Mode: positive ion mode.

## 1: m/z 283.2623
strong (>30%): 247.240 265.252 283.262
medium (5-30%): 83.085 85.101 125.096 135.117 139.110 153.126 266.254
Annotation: Composition C18H35O2+; not identified further. Retention 10.2 min.
Peak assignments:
283.262: C18H35O2+ (precursor)
265.252: C18H33O+ (H2O lost)
247.240: C18H31+ (2 H2O lost)
153.126: C10H17O+
135.117: C10H15+
125.096: C8H13O+
85.101: C6H13+
83.085: C6H11+

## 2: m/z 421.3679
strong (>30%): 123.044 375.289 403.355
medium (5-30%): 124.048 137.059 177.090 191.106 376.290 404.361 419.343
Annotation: Likely formula C27H48O3 ([M+H]+, ion C27H49O3+). Retention 10.2 min.
Peak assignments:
403.355: C27H47O2+ (H2O lost)
191.106: C12H15O2+
177.090: C11H13O2+
137.059: C8H9O2+
123.044: C7H7O2+

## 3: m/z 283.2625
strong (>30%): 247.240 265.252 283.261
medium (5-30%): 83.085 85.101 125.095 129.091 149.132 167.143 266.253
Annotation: Composition C18H35O2+; not identified further. Retention 10.2 min.
Peak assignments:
283.261: C18H35O2+ (precursor)
265.252: C18H33O+ (H2O lost)
247.240: C18H31+ (2 H2O lost)
149.132: C11H17+
129.091: C7H13O2+
125.095: C8H13O+
85.101: C6H13+
83.085: C6H11+

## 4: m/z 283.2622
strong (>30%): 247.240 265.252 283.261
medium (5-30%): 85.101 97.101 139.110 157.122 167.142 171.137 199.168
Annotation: Composition C18H35O2+; not identified further. Retention 10.2 min.
Peak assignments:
283.261: C18H35O2+ (precursor)
265.252: C18H33O+ (H2O lost)
247.240: C18H31+ (2 H2O lost)
199.168: C12H23O2+ (C6H12 lost)
171.137: C10H19O2+
167.142: C11H19O+
157.122: C9H17O2+
97.101: C7H13+
85.101: C6H13+

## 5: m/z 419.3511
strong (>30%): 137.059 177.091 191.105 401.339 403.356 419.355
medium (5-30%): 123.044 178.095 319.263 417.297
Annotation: Composition C27H47O3+; not identified further. Retention 10.2 min.
Peak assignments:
419.355: C27H47O3+ (precursor)
401.339: C27H45O2+ (H2O lost)
319.263: C21H35O2+
191.105: C12H15O2+
177.091: C11H13O2+
137.059: C8H9O2+
123.044: C7H7O2+

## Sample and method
Organism or sample type: Mus musculus
MS platform: maXis
Material: feces
Treatment: saline, Streptococcus
Data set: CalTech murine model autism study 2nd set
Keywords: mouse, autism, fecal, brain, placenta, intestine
